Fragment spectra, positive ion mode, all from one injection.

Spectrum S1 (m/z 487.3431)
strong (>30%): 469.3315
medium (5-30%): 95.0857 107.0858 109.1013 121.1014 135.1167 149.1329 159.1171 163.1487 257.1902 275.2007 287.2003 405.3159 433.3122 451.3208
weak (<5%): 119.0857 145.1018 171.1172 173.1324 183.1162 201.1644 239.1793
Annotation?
The ion is C30H47O5+. (p = 0.99). Elutes at 287 s.
Fragment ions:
- 95.0857 C7H11+
- 107.0858 C8H11+
- 109.1013 C8H13+
- 119.0857 C9H11+
- 121.1014 C9H13+
- 135.1167 C10H15+
- 145.1018 C11H13+
- 149.1329 C11H17+
- 159.1171 C12H15+
- 163.1487 C12H19+
- 171.1172 C13H15+
- 173.1324 C13H17+
- 183.1162 C14H15+
- 201.1644 C15H21+
- 239.1793 C18H23+
- 257.1902 C18H25O+
- 275.2007 C18H27O2+
- 287.2003 C19H27O2+
- 405.3159 C29H41O+
- 433.3122 C30H41O2+
- 451.3208 C30H43O3+
- 469.3315 C30H45O4+

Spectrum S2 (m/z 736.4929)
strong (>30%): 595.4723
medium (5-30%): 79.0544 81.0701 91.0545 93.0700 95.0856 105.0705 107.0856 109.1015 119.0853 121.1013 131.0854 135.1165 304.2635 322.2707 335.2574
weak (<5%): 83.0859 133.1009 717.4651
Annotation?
Level 3: PE 36:6 | C41H70NO8P | [M+H]+. Elutes at 299 s.
Fragment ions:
- 79.0544 C6H7+
- 81.0701 C6H9+
- 83.0859 C6H11+
- 91.0545 C7H7+
- 93.0700 C7H9+
- 95.0856 C7H11+
- 105.0705 C8H9+
- 107.0856 C8H11+
- 109.1015 C8H13+
- 119.0853 C9H11+
- 121.1013 C9H13+
- 131.0854 C10H11+
- 133.1009 C10H13+
- 135.1165 C10H15+
- 304.2635 C20H34NO+
- 335.2574 C21H35O3+
- 595.4723 C39H63O4+

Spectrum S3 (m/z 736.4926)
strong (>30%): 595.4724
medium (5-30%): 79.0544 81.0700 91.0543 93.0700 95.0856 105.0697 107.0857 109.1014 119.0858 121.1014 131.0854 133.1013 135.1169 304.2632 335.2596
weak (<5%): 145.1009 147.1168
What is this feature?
Fragments are those of a phosphatidylethanolamine. Mass fits PE 36:6, C41H70NO8P, as [M+H]+. Elutes at 305 s.
Fragment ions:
- 79.0544 C6H7+
- 81.0700 C6H9+
- 91.0543 C7H7+
- 93.0700 C7H9+
- 95.0856 C7H11+
- 105.0697 C8H9+
- 107.0857 C8H11+
- 109.1014 C8H13+
- 119.0858 C9H11+
- 121.1014 C9H13+
- 131.0854 C10H11+
- 133.1013 C10H13+
- 135.1169 C10H15+
- 145.1009 C11H13+
- 147.1168 C11H15+
- 304.2632 C20H34NO+
- 335.2596 C21H35O3+
- 595.4724 C39H63O4+

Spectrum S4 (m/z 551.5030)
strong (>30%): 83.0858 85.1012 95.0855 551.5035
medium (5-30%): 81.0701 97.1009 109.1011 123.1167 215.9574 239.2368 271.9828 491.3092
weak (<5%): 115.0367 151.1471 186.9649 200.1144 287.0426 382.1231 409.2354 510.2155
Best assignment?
The ion is C35H67O4+. Class: Glycerolipids. (p = 0.96). Elutes at 305 s.
Fragment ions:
- 81.0701 C6H9+
- 83.0858 C6H11+
- 85.1012 C6H13+
- 95.0855 C7H11+
- 97.1009 C7H13+
- 109.1011 C8H13+
- 123.1167 C9H15+
- 239.2368 C16H31O+
- 551.5035 C35H67O4+ precursor

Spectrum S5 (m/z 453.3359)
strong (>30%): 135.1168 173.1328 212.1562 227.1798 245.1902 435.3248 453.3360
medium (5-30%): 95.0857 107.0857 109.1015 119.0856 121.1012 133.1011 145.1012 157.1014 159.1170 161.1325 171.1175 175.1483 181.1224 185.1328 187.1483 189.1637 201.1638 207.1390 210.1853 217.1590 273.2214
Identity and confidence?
The ion is C30H45O3+. (p = 1.00). Elutes at 299 s.
Fragment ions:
- 95.0857 C7H11+
- 107.0857 C8H11+
- 109.1015 C8H13+
- 119.0856 C9H11+
- 121.1012 C9H13+
- 133.1011 C10H13+
- 135.1168 C10H15+
- 145.1012 C11H13+
- 157.1014 C12H13+
- 159.1170 C12H15+
- 161.1325 C12H17+
- 171.1175 C13H15+
- 173.1328 C13H17+
- 175.1483 C13H19+
- 181.1224 C11H17O2+
- 185.1328 C14H17+
- 187.1483 C14H19+
- 189.1637 C14H21+
- 201.1638 C15H21+
- 207.1390 C13H19O2+
- 212.1562 C16H20+•
- 217.1590 C15H21O+
- 227.1798 C17H23+
- 245.1902 C17H25O+
- 273.2214 C19H29O+
- 435.3248 C30H43O2+
- 453.3360 C30H45O3+ precursor

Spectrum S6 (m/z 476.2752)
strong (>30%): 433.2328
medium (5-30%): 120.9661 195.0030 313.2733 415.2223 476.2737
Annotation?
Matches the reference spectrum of LPE 16:0: C21H44NO7P, ion [M+Na]+. The spectrum gives chain length, not branching or attachment site. Compound class: lysophosphatidylethanolamine. Elutes at 306 s.
Fragment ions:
- 195.0030 C3H9NaO6P+
- 313.2733 C19H37O3+
- 415.2223 C19H37NaO6P+
- 433.2328 C19H39NaO7P+
- 476.2737 C21H44NNaO7P+ precursor

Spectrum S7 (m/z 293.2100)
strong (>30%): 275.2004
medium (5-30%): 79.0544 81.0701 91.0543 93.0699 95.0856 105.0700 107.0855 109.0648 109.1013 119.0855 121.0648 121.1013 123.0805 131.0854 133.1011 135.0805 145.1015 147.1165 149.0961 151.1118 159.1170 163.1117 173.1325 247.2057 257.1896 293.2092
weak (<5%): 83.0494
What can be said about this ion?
Ion C18H29O3+, likely [M+H]+ of C18H28O3; structure open. (p = 0.84). Elutes at 298 s.
Fragment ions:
- 79.0544 C6H7+
- 81.0701 C6H9+
- 83.0494 C5H7O+
- 91.0543 C7H7+
- 93.0699 C7H9+
- 95.0856 C7H11+
- 105.0700 C8H9+
- 107.0855 C8H11+
- 109.0648 C7H9O+
- 109.1013 C8H13+
- 119.0855 C9H11+
- 121.0648 C8H9O+
- 121.1013 C9H13+
- 123.0805 C8H11O+
- 131.0854 C10H11+
- 133.1011 C10H13+
- 135.0805 C9H11O+
- 145.1015 C11H13+
- 147.1165 C11H15+
- 149.0961 C10H13O+
- 151.1118 C10H15O+
- 159.1170 C12H15+
- 163.1117 C11H15O+
- 173.1325 C13H17+
- 247.2057 C17H27O+
- 257.1896 C18H25O+
- 275.2004 C18H27O2+
- 293.2092 C18H29O3+ precursor
Ranked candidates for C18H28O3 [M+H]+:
- 0.11 10-OPDA, CCC=CCC1C=CC(=O)C1CCCCCCCC(=O)O
- 0.11 8-[3-oxo-2-[(E)-pent-2-enyl]cyclopenten-1-yl]octanoic acid, CCC=CCC1=C(CCCCCCCC(=O)O)CCC1=O
- 0.78 not listed

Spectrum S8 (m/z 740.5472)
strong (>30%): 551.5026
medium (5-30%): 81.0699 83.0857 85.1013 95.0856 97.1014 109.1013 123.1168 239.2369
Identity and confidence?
[M+NH4]+ of PG 32:0, C38H75O10P (rule-based lipid annotation). Sum composition; the individual chains are not resolved. Elutes at 305 s.
Fragment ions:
- 81.0699 C6H9+
- 83.0857 C6H11+
- 85.1013 C6H13+
- 95.0856 C7H11+
- 97.1014 C7H13+
- 109.1013 C8H13+
- 123.1168 C9H15+
- 239.2369 C16H31O+
- 551.5026 C35H67O4+

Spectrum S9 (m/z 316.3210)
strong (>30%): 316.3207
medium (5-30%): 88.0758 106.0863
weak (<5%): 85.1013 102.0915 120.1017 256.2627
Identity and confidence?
The ion is C19H42NO2+. (p = 1.00). Elutes at 297 s.
Fragment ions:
- 85.1013 C6H13+
- 256.2627 C16H34NO+
- 316.3207 C19H42NO2+ precursor

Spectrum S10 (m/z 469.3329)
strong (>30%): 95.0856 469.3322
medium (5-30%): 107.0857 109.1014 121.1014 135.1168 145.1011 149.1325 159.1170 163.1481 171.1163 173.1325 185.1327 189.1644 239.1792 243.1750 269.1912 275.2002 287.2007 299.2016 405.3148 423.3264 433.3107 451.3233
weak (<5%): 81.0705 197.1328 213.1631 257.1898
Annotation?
The ion is C30H45O4+. (p = 1.00). Elutes at 287 s.
Fragment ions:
- 81.0705 C6H9+
- 95.0856 C7H11+
- 107.0857 C8H11+
- 109.1014 C8H13+
- 121.1014 C9H13+
- 135.1168 C10H15+
- 145.1011 C11H13+
- 149.1325 C11H17+
- 159.1170 C12H15+
- 163.1481 C12H19+
- 171.1163 C13H15+
- 173.1325 C13H17+
- 185.1327 C14H17+
- 189.1644 C14H21+
- 197.1328 C15H17+
- 213.1631 C16H21+
- 239.1792 C18H23+
- 243.1750 C17H23O+
- 257.1898 C18H25O+
- 269.1912 C19H25O+
- 275.2002 C18H27O2+
- 287.2007 C19H27O2+
- 299.2016 C20H27O2+
- 405.3148 C29H41O+
- 423.3264 C29H43O2+
- 433.3107 C30H41O2+
- 451.3233 C30H43O3+
- 469.3322 C30H45O4+ precursor

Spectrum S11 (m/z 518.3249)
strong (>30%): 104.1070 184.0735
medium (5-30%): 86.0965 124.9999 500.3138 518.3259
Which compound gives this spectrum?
lysophosphatidylcholine; LPC 18:3; C26H48NO7P; [M+H]+. Elutes at 295 s.
Fragment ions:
- 86.0965 C5H12N+
- 104.1070 C5H14NO+
- 124.9999 C2H6O4P+
- 184.0735 C5H15NO4P+
- 500.3138 C26H47NO6P+
- 518.3259 C26H49NO7P+ precursor

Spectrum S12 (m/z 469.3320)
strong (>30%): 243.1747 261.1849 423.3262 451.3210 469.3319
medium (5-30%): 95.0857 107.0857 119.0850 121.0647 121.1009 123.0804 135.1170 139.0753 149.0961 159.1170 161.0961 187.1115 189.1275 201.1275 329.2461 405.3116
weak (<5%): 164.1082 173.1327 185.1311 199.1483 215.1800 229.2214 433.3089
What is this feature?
The ion is C30H45O4+. Class: Prenol lipids. (p = 1.00). Elutes at 277 s.
Fragment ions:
- 95.0857 C7H11+
- 107.0857 C8H11+
- 119.0850 C9H11+
- 121.0647 C8H9O+
- 121.1009 C9H13+
- 123.0804 C8H11O+
- 135.1170 C10H15+
- 139.0753 C8H11O2+
- 149.0961 C10H13O+
- 159.1170 C12H15+
- 161.0961 C11H13O+
- 173.1327 C13H17+
- 187.1115 C13H15O+
- 189.1275 C13H17O+
- 199.1483 C15H19+
- 201.1275 C14H17O+
- 215.1800 C16H23+
- 243.1747 C17H23O+
- 261.1849 C17H25O2+
- 329.2461 C22H33O2+
- 423.3262 C29H43O2+
- 433.3089 C30H41O2+
- 451.3210 C30H43O3+
- 469.3319 C30H45O4+ precursor

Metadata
Sample origin: Cucumis melo
Mass spectrometer: Q Exactive
Preparation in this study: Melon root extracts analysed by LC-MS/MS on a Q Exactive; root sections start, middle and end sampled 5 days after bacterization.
Material: root, start section
Time: 5 days
Project: bacterized roots
